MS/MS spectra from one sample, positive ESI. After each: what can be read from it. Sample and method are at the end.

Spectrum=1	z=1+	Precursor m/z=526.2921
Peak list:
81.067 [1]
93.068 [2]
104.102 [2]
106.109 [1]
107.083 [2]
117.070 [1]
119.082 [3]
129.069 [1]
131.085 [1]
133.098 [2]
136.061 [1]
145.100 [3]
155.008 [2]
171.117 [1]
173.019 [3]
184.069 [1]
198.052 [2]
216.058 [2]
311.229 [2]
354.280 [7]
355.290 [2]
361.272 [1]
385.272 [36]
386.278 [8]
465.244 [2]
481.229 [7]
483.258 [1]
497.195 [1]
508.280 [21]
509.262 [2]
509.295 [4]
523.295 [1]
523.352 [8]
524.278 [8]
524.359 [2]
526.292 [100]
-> [M+H]+ of LPE 22:6, C27H44NO7P (rule-based lipid annotation). Observed at 8.2 min.
Annotated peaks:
93.068 C7H9+
117.070 C9H9+
145.100 C11H13+
173.019 C3H10O6P+
361.272 C23H37O3+
385.272 C25H37O3+
481.229 C25H38O7P+ (loss of C2H7N)
508.280 C27H43NO6P+ (loss of H2O)
509.262 C27H42O7P+ (loss of NH3)
526.292 C27H45NO7P+ (precursor)

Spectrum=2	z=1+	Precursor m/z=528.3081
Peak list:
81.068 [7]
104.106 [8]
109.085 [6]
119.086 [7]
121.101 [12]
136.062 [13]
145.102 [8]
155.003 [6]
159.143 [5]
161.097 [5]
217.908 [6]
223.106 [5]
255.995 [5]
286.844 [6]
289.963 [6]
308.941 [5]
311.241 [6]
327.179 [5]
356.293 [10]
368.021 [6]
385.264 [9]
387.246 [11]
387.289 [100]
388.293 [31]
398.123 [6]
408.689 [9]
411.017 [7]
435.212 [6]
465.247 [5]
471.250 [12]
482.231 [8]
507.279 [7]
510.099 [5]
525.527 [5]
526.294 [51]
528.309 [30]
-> Fragments are those of a lysophosphatidylethanolamine. Mass fits LPE 22:5, C27H46NO7P, as [M+H]+. Observed at 8.2 min.
Annotated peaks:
81.068 C6H9+
121.101 C9H13+
223.106 C9H20O4P+
356.293 C24H38NO+
387.246 C17H40O7P+
528.309 C27H47NO7P+ (precursor)

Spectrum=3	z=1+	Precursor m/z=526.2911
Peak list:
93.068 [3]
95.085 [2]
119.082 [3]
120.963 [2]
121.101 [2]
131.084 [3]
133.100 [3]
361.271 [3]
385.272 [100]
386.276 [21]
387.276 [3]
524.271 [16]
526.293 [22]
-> Lipid: LPE 22:6 (C27H44NO7P, [M+H]+). Observed at 8.0 min.
Annotated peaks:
385.272 C25H37O3+
526.293 C27H45NO7P+ (precursor)

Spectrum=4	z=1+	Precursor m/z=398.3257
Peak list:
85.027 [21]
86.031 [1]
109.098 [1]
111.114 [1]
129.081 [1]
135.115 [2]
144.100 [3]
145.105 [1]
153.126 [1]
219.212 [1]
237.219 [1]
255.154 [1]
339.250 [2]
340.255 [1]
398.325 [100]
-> Lipid: CAR 16:1 (C23H43NO4, [M+H]+). Observed at 8.2 min.
Annotated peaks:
85.027 C4H5O2+
135.115 C10H15+
144.100 C7H14NO2+
237.219 C16H29O+
339.250 C20H35O4+ (loss of C3H9N)
398.325 C23H44NO4+ (precursor)

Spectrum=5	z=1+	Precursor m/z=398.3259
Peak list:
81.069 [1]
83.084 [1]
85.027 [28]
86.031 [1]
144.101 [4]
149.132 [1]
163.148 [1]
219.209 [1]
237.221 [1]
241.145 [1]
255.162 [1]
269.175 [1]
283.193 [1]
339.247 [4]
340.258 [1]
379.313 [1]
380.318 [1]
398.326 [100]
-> acylcarnitine; CAR 16:1; C23H43NO4; [M+H]+. Observed at 8.2 min.
Annotated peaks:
85.027 C4H5O2+
144.101 C7H14NO2+
398.326 C23H44NO4+ (precursor)

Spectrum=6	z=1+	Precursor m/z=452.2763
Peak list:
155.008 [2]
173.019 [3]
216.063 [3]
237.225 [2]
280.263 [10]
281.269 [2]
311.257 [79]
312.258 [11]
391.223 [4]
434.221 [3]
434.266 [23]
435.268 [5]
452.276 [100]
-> [M+H]+ of LPE 16:1, C21H42NO7P (rule-based lipid annotation). Double-bond position and branching are not determined. Observed at 7.9 min.
Annotated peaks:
280.263 C18H34NO+
311.257 C19H35O3+
391.223 C19H36O6P+ (loss of C2H7NO)
452.276 C21H43NO7P+ (precursor)

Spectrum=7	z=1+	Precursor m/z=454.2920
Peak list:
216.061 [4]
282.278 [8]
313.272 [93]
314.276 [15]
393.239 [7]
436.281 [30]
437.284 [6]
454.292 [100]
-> lysophosphatidylethanolamine; LPE 16:0; C21H44NO7P; [M+H]+. Observed at 8.4 min.
Annotated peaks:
216.061 C5H15NO6P+
282.278 C18H36NO+
313.272 C19H37O3+
393.239 C19H38O6P+ (loss of C2H7NO)
436.281 C21H43NO6P+ (loss of H2O)
454.292 C21H45NO7P+ (precursor)

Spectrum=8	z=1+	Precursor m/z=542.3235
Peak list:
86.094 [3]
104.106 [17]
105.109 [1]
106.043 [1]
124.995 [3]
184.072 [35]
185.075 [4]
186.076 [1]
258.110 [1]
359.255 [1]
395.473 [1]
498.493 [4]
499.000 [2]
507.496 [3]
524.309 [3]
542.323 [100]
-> [M+H]+ of LPC 20:5, C28H48NO7P (rule-based lipid annotation). Double-bond position and branching are not determined. Observed at 7.8 min.
Annotated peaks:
104.106 C5H14NO+
184.072 C5H15NO4P+
524.309 C28H47NO6P+ (loss of H2O)
542.323 C28H49NO7P+ (precursor)

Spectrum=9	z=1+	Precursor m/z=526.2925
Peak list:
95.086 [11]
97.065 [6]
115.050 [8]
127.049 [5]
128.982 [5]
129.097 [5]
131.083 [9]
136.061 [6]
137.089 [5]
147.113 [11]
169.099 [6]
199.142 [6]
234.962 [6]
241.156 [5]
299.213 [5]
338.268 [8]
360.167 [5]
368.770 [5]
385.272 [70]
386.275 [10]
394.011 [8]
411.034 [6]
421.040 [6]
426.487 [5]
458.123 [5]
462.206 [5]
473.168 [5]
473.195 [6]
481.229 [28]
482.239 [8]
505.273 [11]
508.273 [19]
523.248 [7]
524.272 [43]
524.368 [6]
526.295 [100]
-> [M+H]+ of LPE 22:6, C27H44NO7P (rule-based lipid annotation). Observed at 8.1 min.
Annotated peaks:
97.065 C6H9O+
131.083 C10H11+
169.099 C13H13+
338.268 C20H36NO3+
385.272 C25H37O3+
481.229 C25H38O7P+ (loss of C2H7N)
482.239 C25H39O7P+•

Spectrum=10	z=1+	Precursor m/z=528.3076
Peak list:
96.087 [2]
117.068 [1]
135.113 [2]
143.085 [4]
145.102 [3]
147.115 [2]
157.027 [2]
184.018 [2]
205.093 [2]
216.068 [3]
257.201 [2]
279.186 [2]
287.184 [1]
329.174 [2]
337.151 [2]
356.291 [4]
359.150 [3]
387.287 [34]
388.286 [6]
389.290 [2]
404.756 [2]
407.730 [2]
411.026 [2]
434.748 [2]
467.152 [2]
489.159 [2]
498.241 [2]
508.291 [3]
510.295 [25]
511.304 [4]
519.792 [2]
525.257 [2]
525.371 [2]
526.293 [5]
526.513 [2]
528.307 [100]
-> Lipid: LPE 22:5 (C27H46NO7P, [M+H]+). The chain is known only by its carbons and double bonds. Observed at 8.3 min.
Annotated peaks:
117.068 C9H9+
143.085 C11H11+
147.115 C11H15+
337.151 C18H26O4P+
356.291 C24H38NO+
387.287 C25H39O3+
510.295 C27H45NO6P+ (loss of H2O)
511.304 C27H46NO6P+•
528.307 C27H47NO7P+ (precursor)

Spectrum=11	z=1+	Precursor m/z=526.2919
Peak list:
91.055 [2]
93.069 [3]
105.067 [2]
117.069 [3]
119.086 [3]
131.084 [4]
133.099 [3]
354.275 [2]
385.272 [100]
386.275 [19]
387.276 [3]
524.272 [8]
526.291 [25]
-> Fragments are those of a lysophosphatidylethanolamine. Mass fits LPE 22:6, C27H44NO7P, as [M+H]+. The chain is known only by its carbons and double bonds. Observed at 8.0 min.
Annotated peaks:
131.084 C10H11+
385.272 C25H37O3+
526.291 C27H45NO7P+ (precursor)

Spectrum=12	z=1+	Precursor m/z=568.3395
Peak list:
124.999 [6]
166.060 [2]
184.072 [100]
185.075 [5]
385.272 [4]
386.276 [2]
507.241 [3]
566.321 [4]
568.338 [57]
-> The ion is C30H51NO7P+. Likely class: Glycerophospholipids. Estimated probability 0.99. Observed at 8.1 min.
Annotated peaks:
124.999 C2H6O4P+
184.072 C5H15NO4P+
568.338 C30H51NO7P+ (precursor)

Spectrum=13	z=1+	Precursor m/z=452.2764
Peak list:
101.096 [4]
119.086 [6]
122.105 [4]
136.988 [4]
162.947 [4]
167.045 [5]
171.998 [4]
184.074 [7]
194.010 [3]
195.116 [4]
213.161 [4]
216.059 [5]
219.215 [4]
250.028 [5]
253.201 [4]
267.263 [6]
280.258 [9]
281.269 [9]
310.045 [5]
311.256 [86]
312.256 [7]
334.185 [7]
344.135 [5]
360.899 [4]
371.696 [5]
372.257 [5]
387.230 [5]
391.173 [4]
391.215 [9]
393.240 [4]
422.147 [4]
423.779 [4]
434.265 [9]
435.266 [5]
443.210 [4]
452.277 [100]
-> The ion is C21H43NO7P+. Likely class: Glycerophospholipids. Estimated probability 0.95. Observed at 7.9 min.
Annotated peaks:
101.096 C6H13O+
167.045 C5H12O4P+
171.998 C2H7NO6P+
184.074 C12H10NO+
195.116 C15H15+
213.161 C16H21+
311.256 C19H35O3+
434.265 C21H41NO6P+ (loss of H2O)
452.277 C21H43NO7P+ (precursor)

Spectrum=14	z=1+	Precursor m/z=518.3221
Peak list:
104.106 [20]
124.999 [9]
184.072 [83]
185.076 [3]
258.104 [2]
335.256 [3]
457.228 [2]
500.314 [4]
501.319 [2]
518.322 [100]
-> [M+H]+ of LPC 18:3, C26H48NO7P (rule-based lipid annotation). Observed at 7.9 min.
Annotated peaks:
104.106 C5H14NO+
124.999 C2H6O4P+
184.072 C5H15NO4P+
518.322 C26H49NO7P+ (precursor)

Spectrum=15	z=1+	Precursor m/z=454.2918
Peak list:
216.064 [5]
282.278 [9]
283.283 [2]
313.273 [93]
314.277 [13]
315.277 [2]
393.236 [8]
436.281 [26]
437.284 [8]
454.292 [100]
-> Lipid: LPE 16:0 (C21H44NO7P, [M+H]+). Branching and the place of the chain on the backbone are not determined. Observed at 8.3 min.
Annotated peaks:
282.278 C18H36NO+
313.273 C19H37O3+
393.236 C19H38O6P+ (loss of C2H7NO)
436.281 C21H43NO6P+ (loss of H2O)
454.292 C21H45NO7P+ (precursor)

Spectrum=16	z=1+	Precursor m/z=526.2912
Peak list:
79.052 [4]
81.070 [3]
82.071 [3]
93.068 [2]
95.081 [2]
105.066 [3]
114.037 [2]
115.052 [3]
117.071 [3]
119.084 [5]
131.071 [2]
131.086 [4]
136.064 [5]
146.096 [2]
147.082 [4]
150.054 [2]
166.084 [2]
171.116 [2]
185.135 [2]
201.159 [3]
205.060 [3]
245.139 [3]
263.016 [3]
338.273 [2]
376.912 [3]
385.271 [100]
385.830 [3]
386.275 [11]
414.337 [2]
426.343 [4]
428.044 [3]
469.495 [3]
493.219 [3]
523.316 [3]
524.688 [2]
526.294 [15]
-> LPE 22:6, C27H44NO7P, [M+H]+; lysophosphatidylethanolamine by its class-specific fragments. Observed at 8.1 min.
Annotated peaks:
119.084 C9H11+
385.271 C25H37O3+

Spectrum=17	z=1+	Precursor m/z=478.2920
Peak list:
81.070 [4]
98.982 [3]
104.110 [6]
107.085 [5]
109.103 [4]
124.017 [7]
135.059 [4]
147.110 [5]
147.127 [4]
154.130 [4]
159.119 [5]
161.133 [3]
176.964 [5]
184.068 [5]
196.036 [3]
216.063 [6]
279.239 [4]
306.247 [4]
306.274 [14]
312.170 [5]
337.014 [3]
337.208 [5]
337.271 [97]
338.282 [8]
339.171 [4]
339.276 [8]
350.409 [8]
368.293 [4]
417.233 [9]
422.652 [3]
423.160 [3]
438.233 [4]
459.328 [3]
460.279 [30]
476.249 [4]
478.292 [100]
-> The ion is C23H45NO7P+. Likely class: Glycerophospholipids. Estimated probability 0.98. Observed at 8.2 min.
Annotated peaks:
81.070 C6H9+
107.085 C8H11+
216.063 C12H10NO3+
306.274 C20H36NO+
337.208 C16H34O5P+
337.271 C21H37O3+
417.233 C21H38O6P+ (loss of C2H7NO)
460.279 C23H43NO6P+ (loss of H2O)
478.292 C23H45NO7P+ (precursor)

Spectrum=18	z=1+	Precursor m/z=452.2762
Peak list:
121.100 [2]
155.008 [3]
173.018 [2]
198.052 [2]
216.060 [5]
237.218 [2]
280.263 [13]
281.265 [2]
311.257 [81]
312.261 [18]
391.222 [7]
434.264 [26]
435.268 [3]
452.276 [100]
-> lysophosphatidylethanolamine; LPE 16:1; C21H42NO7P; [M+H]+. Observed at 7.8 min.
Annotated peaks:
216.060 C5H15NO6P+
280.263 C18H34NO+
311.257 C19H35O3+
391.222 C19H36O6P+ (loss of C2H7NO)
434.264 C21H41NO6P+ (loss of H2O)
452.276 C21H43NO7P+ (precursor)

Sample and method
Species: Mus musculus
Mass spectrometer: Bruker impact HD (Q-TOF)
Preparation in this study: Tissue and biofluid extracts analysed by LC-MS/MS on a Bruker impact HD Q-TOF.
Time: embryonic day 17.5
Project: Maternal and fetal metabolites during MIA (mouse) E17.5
Keywords: Microbiome, pregnancy, fetomaternal
